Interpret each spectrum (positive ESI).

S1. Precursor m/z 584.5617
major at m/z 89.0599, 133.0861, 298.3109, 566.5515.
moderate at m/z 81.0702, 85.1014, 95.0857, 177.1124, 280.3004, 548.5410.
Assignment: Likely formula C36H73NO4 ([M+H]+, ion C36H74NO4+). Class: Sphingolipids. Elutes at 13.0 min.
Assigned peaks: 81.0702 C6H9+; 85.1014 C6H13+; 95.0857 C7H11+; 280.3004 C19H38N+; 298.3109 C19H40NO+; 548.5410 C36H70NO2+ (2 H2O lost); 566.5515 C36H72NO3+ (H2O lost)

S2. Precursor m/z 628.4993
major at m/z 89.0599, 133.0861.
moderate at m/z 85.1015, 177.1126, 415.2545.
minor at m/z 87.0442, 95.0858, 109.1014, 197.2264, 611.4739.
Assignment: Composition C32H70NO10+; not identified further. Elutes at 12.8 min.
Assigned peaks: 85.1015 C6H13+; 87.0442 C4H7O2+; 89.0599 C4H9O2+; 95.0858 C7H11+; 109.1014 C8H13+; 177.1126 C8H17O4+; 197.2264 C14H29+; 415.2545 C18H39O10+; 611.4739 C32H67O10+ (NH3 lost)

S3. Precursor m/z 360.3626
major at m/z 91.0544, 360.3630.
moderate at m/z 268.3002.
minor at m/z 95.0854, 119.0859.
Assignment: Composition C25H46N+; not identified further. Elutes at 13.0 min.
Assigned peaks: 91.0544 C7H7+; 119.0859 C9H11+; 268.3002 C18H38N+ (C7H8 lost); 360.3630 C25H46N+ precursor

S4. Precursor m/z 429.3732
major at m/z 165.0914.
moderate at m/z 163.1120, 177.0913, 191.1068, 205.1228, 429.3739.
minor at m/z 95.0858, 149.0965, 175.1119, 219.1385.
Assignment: Composition C29H49O2+; not identified further. Class: Prenol lipids. Elutes at 12.8 min.
Assigned peaks: 95.0858 C7H11+; 149.0965 C10H13O+; 163.1120 C11H15O+; 165.0914 C10H13O2+; 175.1119 C12H15O+; 177.0913 C11H13O2+; 191.1068 C12H15O2+; 205.1228 C13H17O2+; 219.1385 C14H19O2+; 429.3739 C29H49O2+ precursor

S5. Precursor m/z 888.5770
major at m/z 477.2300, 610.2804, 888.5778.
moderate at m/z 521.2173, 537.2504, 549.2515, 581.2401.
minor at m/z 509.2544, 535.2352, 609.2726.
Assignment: No confident match or formula. Elutes at 12.3 min.

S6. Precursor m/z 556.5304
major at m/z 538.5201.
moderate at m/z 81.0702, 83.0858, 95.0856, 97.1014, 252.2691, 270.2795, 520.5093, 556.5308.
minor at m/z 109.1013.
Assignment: Likely formula C34H69NO4 ([M+H]+, ion C34H70NO4+). Class: Sphingolipids. Elutes at 12.8 min.
Assigned peaks: 81.0702 C6H9+; 83.0858 C6H11+; 95.0856 C7H11+; 97.1014 C7H13+; 109.1013 C8H13+; 252.2691 C17H34N+; 270.2795 C17H36NO+; 520.5093 C34H66NO2+ (2 H2O lost); 538.5201 C34H68NO3+ (H2O lost); 556.5308 C34H70NO4+ precursor

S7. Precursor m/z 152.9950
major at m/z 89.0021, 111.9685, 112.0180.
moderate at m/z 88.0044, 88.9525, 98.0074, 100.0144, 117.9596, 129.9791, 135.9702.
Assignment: Not annotated. Elutes at 13.2 min.

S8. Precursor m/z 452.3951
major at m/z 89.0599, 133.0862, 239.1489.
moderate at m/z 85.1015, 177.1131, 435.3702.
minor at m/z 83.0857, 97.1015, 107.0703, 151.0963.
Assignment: Likely formula C24H50O6 ([M+NH4]+, ion C24H54NO6+). Class: Organooxygen compounds. Elutes at 12.9 min.
Ranked candidates for C24H50O6 [M+NH4]+: CCCCCCCCCCCCCCOCCOCCOCCOCCOCCO (0.54); none of these (0.46)
Assigned peaks: 83.0857 C6H11+; 85.1015 C6H13+; 97.1015 C7H13+; 107.0703 C4H11O3+; 151.0963 C6H15O4+; 239.1489 C10H23O6+

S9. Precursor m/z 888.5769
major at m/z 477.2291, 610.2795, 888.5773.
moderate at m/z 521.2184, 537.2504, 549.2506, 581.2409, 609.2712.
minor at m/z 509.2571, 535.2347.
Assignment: No annotation. Elutes at 12.2 min.

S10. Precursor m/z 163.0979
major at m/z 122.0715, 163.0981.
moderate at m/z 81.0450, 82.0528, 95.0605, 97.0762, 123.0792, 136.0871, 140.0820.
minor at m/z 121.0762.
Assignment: Composition C8H11N4+; not identified further. Elutes at 12.7 min.
Assigned peaks: 81.0450 C4H5N2+ (C4H6N2 lost); 95.0605 C5H7N2+ (C3H4N2 lost); 97.0762 C5H9N2+ (C3H2N2 lost); 121.0762 C7H9N2+ (CH2N2 lost); 122.0715 C6H8N3+ (C2H3N lost); 123.0792 C6H9N3+•; 136.0871 C7H10N3+ (HCN lost); 163.0981 C8H11N4+ precursor

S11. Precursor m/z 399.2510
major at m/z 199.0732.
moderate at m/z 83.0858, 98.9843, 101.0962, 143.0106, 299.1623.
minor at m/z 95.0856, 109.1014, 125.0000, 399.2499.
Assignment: Formula C18H39O7P, ion [M+H]+. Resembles Tri(butoxyethyl)phosphate (CCCCOCCOP(=O)(OCCOCCCC)OCCOCCCC) but not peak for peak; possibly an isomer. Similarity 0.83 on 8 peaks. Elutes at 12.9 min.
Assigned peaks: 83.0858 C6H11+; 98.9843 H4O4P+; 101.0962 C6H13O+; 125.0000 C2H6O4P+; 143.0106 C2H8O5P+; 199.0732 C6H16O5P+; 299.1623 C12H28O6P+ (C6H12O lost); 399.2499 C18H40O7P+ precursor

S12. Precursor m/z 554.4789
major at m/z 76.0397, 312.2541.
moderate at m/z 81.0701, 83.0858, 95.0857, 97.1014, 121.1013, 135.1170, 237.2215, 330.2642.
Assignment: Composition C33H64NO5+; not identified further. Elutes at 12.8 min.
Assigned peaks: 76.0397 C2H6NO2+; 81.0701 C6H9+; 83.0858 C6H11+; 95.0857 C7H11+; 97.1014 C7H13+; 121.1013 C9H13+; 135.1170 C10H15+; 237.2215 C16H29O+; 312.2541 C18H34NO3+; 330.2642 C18H36NO4+

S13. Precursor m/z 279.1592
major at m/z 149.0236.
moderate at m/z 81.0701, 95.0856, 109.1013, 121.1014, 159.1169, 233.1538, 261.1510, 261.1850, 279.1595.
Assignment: Composition C16H23O4+; not identified further. Elutes at 13.3 min.
Assigned peaks: 81.0701 C6H9+ (C10H14O4 lost); 95.0856 C7H11+ (C9H12O4 lost); 109.1013 C8H13+ (C8H10O4 lost); 121.1014 C9H13+ (C7H10O4 lost); 149.0236 C8H5O3+ (C8H18O lost); 159.1169 C12H15+ (C4H8O4 lost); 233.1538 C15H21O2+ (CH2O2 lost); 279.1595 C16H23O4+ precursor

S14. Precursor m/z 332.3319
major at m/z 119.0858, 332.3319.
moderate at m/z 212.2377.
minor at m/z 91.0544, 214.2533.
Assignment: Composition C23H42N+; not identified further. Elutes at 12.3 min.
Assigned peaks: 91.0544 C7H7+; 119.0858 C9H11+; 212.2377 C14H30N+ (C9H12 lost); 332.3319 C23H42N+ precursor

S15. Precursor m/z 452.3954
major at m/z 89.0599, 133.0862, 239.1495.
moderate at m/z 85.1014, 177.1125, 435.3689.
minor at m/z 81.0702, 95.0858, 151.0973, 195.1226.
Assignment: Likely formula C24H50O6 ([M+NH4]+, ion C24H54NO6+). Elutes at 12.4 min.
Ranked candidates for C24H50O6 [M+NH4]+: CCCCCCCCCCCCCCOCCOCCOCCOCCOCCO (0.54); none of these (0.46)
Assigned peaks: 81.0702 C6H9+; 85.1014 C6H13+; 95.0858 C7H11+; 151.0973 C6H15O4+; 195.1226 C8H19O5+; 239.1495 C10H23O6+; 435.3689 C24H51O6+ (NH3 lost)

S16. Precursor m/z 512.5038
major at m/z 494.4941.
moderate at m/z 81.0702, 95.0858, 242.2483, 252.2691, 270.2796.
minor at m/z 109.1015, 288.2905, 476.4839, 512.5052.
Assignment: Likely formula C32H65NO3 ([M+H]+, ion C32H66NO3+). Elutes at 12.9 min.
Assigned peaks: 81.0702 C6H9+; 95.0858 C7H11+; 109.1015 C8H13+; 242.2483 C15H32NO+; 252.2691 C17H34N+; 270.2796 C17H36NO+; 288.2905 C17H38NO2+; 476.4839 C32H62NO+ (2 H2O lost); 494.4941 C32H64NO2+ (H2O lost); 512.5052 C32H66NO3+ precursor

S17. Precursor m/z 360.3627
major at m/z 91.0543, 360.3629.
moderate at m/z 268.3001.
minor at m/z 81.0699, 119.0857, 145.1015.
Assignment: Cetalkonium, CCCCCCCCCCCCCCCC[N+](C)(C)Cc1ccccc1 or a close isomer (C25H46N, [M]+). Elutes at 12.6 min.
Ranked candidates for C25H46N [M]+: Cetalkonium, CCCCCCCCCCCCCCCC[N+](C)(C)Cc1ccccc1 (0.97); none of these (0.03)
Assigned peaks: 91.0543 C7H7+; 119.0857 C9H11+; 268.3001 C18H38N+ (C7H8 lost); 360.3629 C25H46N+ precursor

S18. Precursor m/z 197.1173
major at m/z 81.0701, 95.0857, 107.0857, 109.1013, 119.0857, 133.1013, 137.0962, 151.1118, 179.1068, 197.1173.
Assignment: Composition C11H17O3+; not identified further. Elutes at 13.6 min.
Assigned peaks: 81.0701 C6H9+ (C5H8O3 lost); 95.0857 C7H11+ (C4H6O3 lost); 107.0857 C8H11+ (C3H6O3 lost); 109.1013 C8H13+ (C3H4O3 lost); 119.0857 C9H11+ (C2H6O3 lost); 137.0962 C9H13O+ (C2H4O2 lost); 151.1118 C10H15O+ (CH2O2 lost); 179.1068 C11H15O2+ (H2O lost); 197.1173 C11H17O3+ precursor

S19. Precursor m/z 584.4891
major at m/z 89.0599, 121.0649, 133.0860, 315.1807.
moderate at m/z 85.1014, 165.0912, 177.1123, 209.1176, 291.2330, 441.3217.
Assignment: Likely formula C34H62O6 ([M+NH4]+, ion C34H66NO6+). Elutes at 12.6 min.
Assigned peaks: 85.1014 C6H13+; 121.0649 C8H9O+; 165.0912 C10H13O2+; 209.1176 C12H17O3+; 291.2330 C19H31O2+; 315.1807 C16H27O6+; 441.3217 C25H45O6+ (C9H21N lost)

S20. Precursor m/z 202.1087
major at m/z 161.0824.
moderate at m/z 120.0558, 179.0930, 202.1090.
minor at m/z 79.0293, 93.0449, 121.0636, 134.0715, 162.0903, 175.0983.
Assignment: Composition C10H12N5+; not identified further. Elutes at 13.0 min.
Assigned peaks: 79.0293 C4H3N2+ (C6H9N3 lost); 93.0449 C5H5N2+ (C5H7N3 lost); 120.0558 C6H6N3+ (C4H6N2 lost); 134.0715 C7H8N3+ (C3H4N2 lost); 161.0824 C8H9N4+ (C2H3N lost); 175.0983 C9H11N4+ (HCN lost); 202.1090 C10H12N5+ precursor

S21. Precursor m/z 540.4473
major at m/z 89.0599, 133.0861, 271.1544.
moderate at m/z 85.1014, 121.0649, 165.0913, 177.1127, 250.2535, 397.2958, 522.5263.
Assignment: Composition C28H62NO8+; not identified further. Elutes at 12.4 min.
Assigned peaks: 85.1014 C6H13+; 121.0649 C8H9O+; 165.0913 C10H13O2+; 250.2535 C17H32N+; 271.1544 C14H23O5+

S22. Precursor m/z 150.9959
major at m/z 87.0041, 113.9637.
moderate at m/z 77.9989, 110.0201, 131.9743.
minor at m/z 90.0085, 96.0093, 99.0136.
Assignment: No annotation. Elutes at 13.2 min.

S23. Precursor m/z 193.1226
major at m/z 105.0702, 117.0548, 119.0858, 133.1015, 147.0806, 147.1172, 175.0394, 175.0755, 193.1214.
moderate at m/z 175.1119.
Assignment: Composition C12H17O2+; not identified further. Elutes at 14.1 min.
Assigned peaks: 105.0702 C8H9+ (C4H8O2 lost); 119.0858 C9H11+ (C3H6O2 lost); 147.0806 C10H11O+ (C2H6O lost); 147.1172 C11H15+ (CH2O2 lost); 175.1119 C12H15O+ (H2O lost); 193.1214 C12H17O2+ precursor

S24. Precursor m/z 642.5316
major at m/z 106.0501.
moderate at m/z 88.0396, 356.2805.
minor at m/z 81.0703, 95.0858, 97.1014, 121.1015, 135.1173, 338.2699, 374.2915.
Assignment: Composition C37H72NO7+; not identified further. Class: Carboxylic acids and derivatives. Elutes at 12.4 min.
Assigned peaks: 81.0703 C6H9+; 88.0396 C3H6NO2+; 95.0858 C7H11+; 97.1014 C7H13+; 106.0501 C3H8NO3+; 121.1015 C9H13+; 135.1173 C10H15+; 338.2699 C20H36NO3+; 356.2805 C20H38NO4+; 374.2915 C20H40NO5+

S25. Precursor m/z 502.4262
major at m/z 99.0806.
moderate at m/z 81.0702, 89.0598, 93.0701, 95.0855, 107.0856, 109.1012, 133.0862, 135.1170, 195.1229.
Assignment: Likely formula C32H52O3 ([M+NH4]+, ion C32H56NO3+). Elutes at 12.4 min.
Assigned peaks: 81.0702 C6H9+; 93.0701 C7H9+; 95.0855 C7H11+; 99.0806 C6H11O+; 107.0856 C8H11+; 109.1012 C8H13+; 135.1170 C10H15+

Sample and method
Source given for the study: environmental samples
Acquired on: Q Exactive
Material: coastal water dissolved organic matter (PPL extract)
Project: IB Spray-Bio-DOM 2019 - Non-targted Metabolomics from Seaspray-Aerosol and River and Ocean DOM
